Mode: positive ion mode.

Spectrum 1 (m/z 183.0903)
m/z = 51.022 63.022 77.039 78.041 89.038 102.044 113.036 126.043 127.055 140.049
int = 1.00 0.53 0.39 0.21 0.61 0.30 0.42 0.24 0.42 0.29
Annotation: Ion C12H11N2+, likely [M+H]+ of C12H10N2; structure open. RT = 1.8 min.
Candidates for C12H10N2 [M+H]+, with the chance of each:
0.07 5,10-dihydrophenazine, c1ccc2c(c1)Nc1ccccc1N2
0.05 9H-carbazol-3-amine, Nc1ccc2[nH]c3ccccc3c2c1
0.88 not listed
Fragment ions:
51.022 C4H3+
63.022 C5H3+
77.039 C6H5+
89.038 C7H5+ (C5H6N2 lost)
127.055 C10H7+ (C2H4N2 lost)
140.049 C10H6N+ (C2H5N lost)

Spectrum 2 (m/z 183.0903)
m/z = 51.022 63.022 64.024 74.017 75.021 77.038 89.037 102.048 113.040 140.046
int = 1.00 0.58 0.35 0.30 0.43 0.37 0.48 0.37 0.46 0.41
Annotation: Ion C12H11N2+, likely [M+H]+ of C12H10N2; structure open. RT = 1.8 min.
Candidates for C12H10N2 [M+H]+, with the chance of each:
0.20 5,10-dihydrophenazine, c1ccc2c(c1)Nc1ccccc1N2
0.05 9H-carbazol-3-amine, Nc1ccc2[nH]c3ccccc3c2c1
0.75 not listed
Fragment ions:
51.022 C4H3+
63.022 C5H3+
77.038 C6H5+
89.037 C7H5+ (C5H6N2 lost)
113.040 C9H5+ (C3H6N2 lost)

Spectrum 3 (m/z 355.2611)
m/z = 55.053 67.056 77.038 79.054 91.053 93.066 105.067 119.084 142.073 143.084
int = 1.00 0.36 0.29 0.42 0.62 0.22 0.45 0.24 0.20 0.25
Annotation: The ion is C24H35O2+. Another ion of the same compound would help confirm this. RT = 1.9 min.
Fragment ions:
55.053 C4H7+
77.038 C6H5+
79.054 C6H7+
91.053 C7H7+
119.084 C9H11+
143.084 C11H11+

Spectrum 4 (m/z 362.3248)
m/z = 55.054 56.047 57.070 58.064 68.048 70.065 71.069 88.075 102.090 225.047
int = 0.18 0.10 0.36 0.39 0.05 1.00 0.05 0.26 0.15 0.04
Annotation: Ion C20H44NO4+, likely [M+H]+ of C20H43NO4; structure open. RT = 2.0 min.
Candidates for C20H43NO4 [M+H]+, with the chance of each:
0.22 CCCCCCCCCCCCN(CCOCCO)CCOCCO
0.05 CCCCCCCCCCCCOCCOCCN(CCO)CCO (in silico)
0.73 not listed
Fragment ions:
55.054 C4H7+
57.070 C4H9+
58.064 C3H8N+
68.048 C4H6N+
70.065 C4H8N+
88.075 C4H10NO+
102.090 C5H12NO+

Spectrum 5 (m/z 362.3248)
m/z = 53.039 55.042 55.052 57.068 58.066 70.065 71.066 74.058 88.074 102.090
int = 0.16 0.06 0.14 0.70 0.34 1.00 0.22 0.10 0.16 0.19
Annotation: Ion C20H44NO4+, likely [M+H]+ of C20H43NO4; structure open. RT = 2.0 min.
Candidates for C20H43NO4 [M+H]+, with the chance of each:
0.22 CCCCCCCCCCCCN(CCOCCO)CCOCCO
0.05 CCCCCCCCCCCCOCCOCCN(CCO)CCO (in silico)
0.73 not listed
Fragment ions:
53.039 C4H5+
57.068 C4H9+
58.066 C3H8N+
70.065 C4H8N+
88.074 C4H10NO+
102.090 C5H12NO+

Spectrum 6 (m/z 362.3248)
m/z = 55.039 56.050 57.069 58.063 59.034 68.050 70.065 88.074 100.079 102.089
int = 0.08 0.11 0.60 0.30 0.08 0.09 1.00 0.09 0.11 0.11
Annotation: Ion C20H44NO4+, likely [M+H]+ of C20H43NO4; structure open. Class: Organonitrogen compounds. RT = 2.0 min.
Candidates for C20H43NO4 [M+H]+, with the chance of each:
0.22 CCCCCCCCCCCCN(CCOCCO)CCOCCO
0.05 CCCCCCCCCCCCOCCOCCN(CCO)CCO (in silico)
0.73 not listed
Fragment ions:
56.050 C3H6N+
57.069 C4H9+
58.063 C3H8N+
68.050 C4H6N+
70.065 C4H8N+
88.074 C4H10NO+

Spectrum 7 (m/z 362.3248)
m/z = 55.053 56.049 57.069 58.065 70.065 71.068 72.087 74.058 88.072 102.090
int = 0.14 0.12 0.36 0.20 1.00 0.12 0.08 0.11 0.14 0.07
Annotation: Ion C20H44NO4+, likely [M+H]+ of C20H43NO4; structure open. Class: Organonitrogen compounds. RT = 2.0 min.
Candidates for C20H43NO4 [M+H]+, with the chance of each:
0.22 CCCCCCCCCCCCN(CCOCCO)CCOCCO
0.05 CCCCCCCCCCCCOCCOCCN(CCO)CCO (in silico)
0.73 not listed
Fragment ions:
55.053 C4H7+
56.049 C3H6N+
57.069 C4H9+
58.065 C3H8N+
70.065 C4H8N+
74.058 C3H8NO+
102.090 C5H12NO+

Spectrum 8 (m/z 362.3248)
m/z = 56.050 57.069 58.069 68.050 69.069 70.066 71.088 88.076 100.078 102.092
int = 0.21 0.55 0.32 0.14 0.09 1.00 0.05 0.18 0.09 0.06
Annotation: Ion C20H44NO4+, likely [M+H]+ of C20H43NO4; structure open. RT = 2.0 min.
Candidates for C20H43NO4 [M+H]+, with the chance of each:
0.22 CCCCCCCCCCCCN(CCOCCO)CCOCCO
0.05 CCCCCCCCCCCCOCCOCCN(CCO)CCO (in silico)
0.73 not listed
Fragment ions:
56.050 C3H6N+
57.069 C4H9+
68.050 C4H6N+
69.069 C5H9+
70.066 C4H8N+
88.076 C4H10NO+
102.092 C5H12NO+

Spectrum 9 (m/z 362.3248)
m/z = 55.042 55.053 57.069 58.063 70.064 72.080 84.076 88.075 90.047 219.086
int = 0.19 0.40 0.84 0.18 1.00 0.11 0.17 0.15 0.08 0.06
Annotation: Ion C20H44NO4+, likely [M+H]+ of C20H43NO4; structure open. RT = 2.0 min.
Candidates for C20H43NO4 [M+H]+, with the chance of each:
0.22 CCCCCCCCCCCCN(CCOCCO)CCOCCO
0.05 CCCCCCCCCCCCOCCOCCN(CCO)CCO (in silico)
0.73 not listed
Fragment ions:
55.053 C4H7+
57.069 C4H9+
58.063 C3H8N+
70.064 C4H8N+
72.080 C4H10N+
88.075 C4H10NO+

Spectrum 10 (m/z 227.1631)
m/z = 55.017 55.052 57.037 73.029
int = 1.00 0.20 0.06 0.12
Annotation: Ion C13H23O3+, likely [M+H]+ of C13H22O3; structure open. RT = 2.1 min.
Candidates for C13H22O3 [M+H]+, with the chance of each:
0.12 8-ethenoxyoctyl prop-2-enoate, C=COCCCCCCCCOC(=O)C=C
0.88 not listed
Fragment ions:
55.017 C3H3O+
73.029 C3H5O2+

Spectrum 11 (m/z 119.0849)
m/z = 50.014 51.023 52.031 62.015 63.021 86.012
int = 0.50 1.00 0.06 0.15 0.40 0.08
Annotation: The ion is C9H11+. RT = 2.2 min.
Fragment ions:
51.023 C4H3+ (C5H8 lost)
63.021 C5H3+ (C4H8 lost)

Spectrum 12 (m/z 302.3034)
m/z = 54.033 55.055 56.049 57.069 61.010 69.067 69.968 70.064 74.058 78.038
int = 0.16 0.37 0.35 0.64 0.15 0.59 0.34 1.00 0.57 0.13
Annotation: The ion is C18H40NO2+. RT = 2.3 min.
Fragment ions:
54.033 C3H4N+
55.055 C4H7+
56.049 C3H6N+
57.069 C4H9+
70.064 C4H8N+

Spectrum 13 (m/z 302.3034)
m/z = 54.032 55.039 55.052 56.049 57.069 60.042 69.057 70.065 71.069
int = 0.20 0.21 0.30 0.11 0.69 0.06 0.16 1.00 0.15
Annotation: The ion is C18H40NO2+. RT = 2.3 min.
Fragment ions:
56.049 C3H6N+
57.069 C4H9+
70.065 C4H8N+

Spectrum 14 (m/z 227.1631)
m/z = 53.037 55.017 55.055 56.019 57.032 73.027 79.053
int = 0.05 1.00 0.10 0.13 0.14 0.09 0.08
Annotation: Ion C13H23O3+, likely [M+H]+ of C13H22O3; structure open. RT = 2.3 min.
Candidates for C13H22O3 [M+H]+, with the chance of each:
0.12 8-ethenoxyoctyl prop-2-enoate, C=COCCCCCCCCOC(=O)C=C
0.88 not listed
Fragment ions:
53.037 C4H5+
55.017 C3H3O+
55.055 C4H7+
57.032 C3H5O+
73.027 C3H5O2+
79.053 C6H7+

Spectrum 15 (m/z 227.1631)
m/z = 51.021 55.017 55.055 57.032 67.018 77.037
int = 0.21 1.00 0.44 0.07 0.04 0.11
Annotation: Ion C13H23O3+, likely [M+H]+ of C13H22O3; structure open. RT = 2.3 min.
Candidates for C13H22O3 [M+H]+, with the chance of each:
0.12 8-ethenoxyoctyl prop-2-enoate, C=COCCCCCCCCOC(=O)C=C
0.88 not listed
Fragment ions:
55.017 C3H3O+
55.055 C4H7+
57.032 C3H5O+
67.018 C4H3O+
77.037 C6H5+

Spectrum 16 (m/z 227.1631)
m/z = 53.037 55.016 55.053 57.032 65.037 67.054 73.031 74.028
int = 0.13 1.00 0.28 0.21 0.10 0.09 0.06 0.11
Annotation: Ion C13H23O3+, likely [M+H]+ of C13H22O3; structure open. RT = 2.3 min.
Candidates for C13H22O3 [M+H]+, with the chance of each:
0.12 8-ethenoxyoctyl prop-2-enoate, C=COCCCCCCCCOC(=O)C=C
0.88 not listed
Fragment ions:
53.037 C4H5+
55.016 C3H3O+
55.053 C4H7+
57.032 C3H5O+
67.054 C5H7+

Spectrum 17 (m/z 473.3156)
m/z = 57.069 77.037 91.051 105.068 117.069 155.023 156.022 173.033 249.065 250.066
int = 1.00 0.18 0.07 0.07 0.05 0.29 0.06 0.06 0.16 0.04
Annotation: The ion is C29H46O3P+. RT = 3.2 min.
Fragment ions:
57.069 C4H9+
77.037 C6H5+
105.068 C8H9+
117.069 C9H9+
249.065 C13H14O3P+

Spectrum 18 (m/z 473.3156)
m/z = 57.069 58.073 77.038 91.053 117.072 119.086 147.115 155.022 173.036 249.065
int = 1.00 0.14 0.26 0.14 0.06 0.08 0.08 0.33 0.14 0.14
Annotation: The ion is C29H46O3P+. Class: Benzene and substituted derivatives. RT = 3.2 min.
Fragment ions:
57.069 C4H9+
77.038 C6H5+
91.053 C7H7+
119.086 C9H11+
147.115 C11H15+
173.036 C7H10O3P+
249.065 C13H14O3P+

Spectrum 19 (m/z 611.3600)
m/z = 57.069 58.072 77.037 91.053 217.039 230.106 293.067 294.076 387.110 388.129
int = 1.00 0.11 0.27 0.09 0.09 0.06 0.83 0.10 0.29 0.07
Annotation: Ion C40H52O3P+, likely [M+H]+ of C40H51O3P; structure open. RT = 3.3 min.
Candidates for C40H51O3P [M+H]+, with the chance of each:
0.07 CC(C)(C)c1ccc(OP(=O)(Oc2ccc(C(C)(C)C)cc2C(C)(C)C)c2ccc(-c3ccccc3)cc2)c(C(C)(C)C)c1
0.05 CC(C)(C)c1ccc(OP(Oc2ccccc2-c2ccccc2)Oc2ccc(C(C)(C)C)cc2C(C)(C)C)c(C(C)(C)C)c1 (in silico)
0.03 CC(C)(C)c1ccc(OP(Oc2ccc(-c3ccccc3)cc2)Oc2ccc(C(C)(C)C)cc2C(C)(C)C)c(C(C)(C)C)c1 (in silico)
0.85 not listed
Fragment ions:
57.069 C4H9+
77.037 C6H5+
91.053 C7H7+
387.110 C24H20O3P+

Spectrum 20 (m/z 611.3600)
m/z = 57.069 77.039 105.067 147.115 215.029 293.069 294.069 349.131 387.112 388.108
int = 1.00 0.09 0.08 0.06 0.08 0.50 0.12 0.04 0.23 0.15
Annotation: Ion C40H52O3P+, likely [M+H]+ of C40H51O3P; structure open. RT = 3.3 min.
Candidates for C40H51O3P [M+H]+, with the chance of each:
0.07 CC(C)(C)c1ccc(OP(=O)(Oc2ccc(C(C)(C)C)cc2C(C)(C)C)c2ccc(-c3ccccc3)cc2)c(C(C)(C)C)c1
0.05 CC(C)(C)c1ccc(OP(Oc2ccccc2-c2ccccc2)Oc2ccc(C(C)(C)C)cc2C(C)(C)C)c(C(C)(C)C)c1 (in silico)
0.03 CC(C)(C)c1ccc(OP(Oc2ccc(-c3ccccc3)cc2)Oc2ccc(C(C)(C)C)cc2C(C)(C)C)c(C(C)(C)C)c1 (in silico)
0.85 not listed
Fragment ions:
57.069 C4H9+
77.039 C6H5+
147.115 C11H15+
387.112 C24H20O3P+

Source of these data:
Sample origin: Antarctic bacteria
MS platform: Agilent QTOF
This injection: medium: CGA
Project: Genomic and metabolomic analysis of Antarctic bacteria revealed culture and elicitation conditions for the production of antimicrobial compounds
